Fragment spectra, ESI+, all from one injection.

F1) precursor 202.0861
160.0755/100.0 [C10H10NO+]
170.0599/13.5 [C11H8NO+]
173.1284/4.4
202.0860/16.9 [precursor]
The ion is C12H12NO2+. Likely class: Indoles and derivatives. (p = 1.00). RT = 2.5 min

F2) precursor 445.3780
52.9417/4.7
72.0809/48.6 [C4H10N+]
97.8630/4.7
128.1069/5.4 [C7H14NO+]
173.1321/5.4 [C13H17+]
179.8671/5.2
277.1225/6.4
294.3475/6.0
410.3406/43.5 [C28H44NO+]
427.3672/100.0 [C28H47N2O+]
428.3716/22.3
445.3778/66.3 [precursor]
The ion is C28H49N2O2+. (p = 0.99). RT = 4.2 min.
Chance of each structure: CC(CCC(=O)NCCCCN)C1CCC2C3CCC4C=CCCC4(C)C3CC(O)C12C as [M+H]+ (in silico) (0.06); CC1CCC2(C)C(C1)C(=O)CC1C3CCC4C(CN5CC(C)CCC5C4(C)O)C3CC12 as [M+NH4]+ (0.05); CC(CCC(=O)N1CCNCC1)C1CCC2C3CCC4CC(O)CCC4(C)C3CCC12C as [M+H]+ (0.04); other (0.85)

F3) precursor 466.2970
75.0265/9.8 [C3H7S+]
81.0699/6.6 [C6H9+]
93.0697/4.7 [C7H9+]
95.0852/10.1 [C7H11+]
107.0852/8.1 [C8H11+]
109.1009/8.5 [C8H13+]
109.8859/4.3
121.1009/8.1 [C9H13+]
126.0217/100.0 [C2H8NO3S+]
135.1166/16.1 [C10H15+]
149.1323/17.2 [C11H17+]
161.1318/6.6 [C12H17+]
177.1273/6.5 [C12H17O+]
208.0635/16.9 [C7H14NO4S+]
259.2059/4.5 [C18H27O+]
323.2716/16.7 [C24H35+]
341.2829/32.3 [C24H37O+]
466.2971/55.2 [precursor]
The ion is C26H44NO4S+. Likely class: Steroids and steroid derivatives. (p = 1.00). RT = 5.2 min

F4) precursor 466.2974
81.0700/10.1 [C6H9+]
83.0855/8.1 [C6H11+]
86.0312/6.3
90.1238/6.3
95.0854/9.1 [C7H11+]
109.1010/7.1 [C8H13+]
121.1009/28.9 [C9H13+]
126.0217/100.0 [C2H8NO3S+]
135.1165/13.4 [C10H15+]
147.1174/10.6 [C11H15+]
149.1322/27.6 [C11H17+]
167.8721/6.3
208.0642/16.3 [C7H14NO4S+]
323.2737/14.9 [C24H35+]
341.2817/32.6
466.2981/34.4 [precursor]
Taurolithocholic acid, CC(CCC(=O)NCCS(=O)(=O)O)C1CCC2C3CCC4CC(O)CCC4(C)C3CCC12C or a close isomer (C26H45NO5S, [M+H-H2O]+). Likely class: Steroids and steroid derivatives. (p = 0.97). RT = 6.1 min.
Chance of each structure for C26H45NO5S [M+H-H2O]+: Taurolithocholic acid, CC(CCC(=O)NCCS(=O)(=O)O)C1CCC2C3CCC4CC(O)CCC4(C)C3CCC12C (0.24); CC(CCC(=O)NCCS(=O)(=O)O)C1CCC2C3CCC4CC(O)CCC4(C)C3CC(C)C12 (0.03); other (0.73)

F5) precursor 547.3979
57.0702/29.1 [C4H9+]
58.0232/4.8
71.0856/51.3 [C5H11+]
83.9189/4.2
85.0768/4.4
113.1324/9.6 [C8H17+]
179.0508/5.2
193.0127/100.0 [C9H5O5+]
305.1374/99.1 [C17H21O5+]
The ion is C33H55O6+. Likely class: Benzene and substituted derivatives. (p = 1.00). RT = 10.1 min

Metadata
Species: Rattus
MS platform: Q Exactive
Preparation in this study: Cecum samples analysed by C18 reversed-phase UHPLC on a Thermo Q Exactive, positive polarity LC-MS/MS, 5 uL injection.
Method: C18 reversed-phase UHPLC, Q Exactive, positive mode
Material: cecum
Data set: SEED - Rat Cecum
Keywords: SEED, CMI, rat, cecum
Accession: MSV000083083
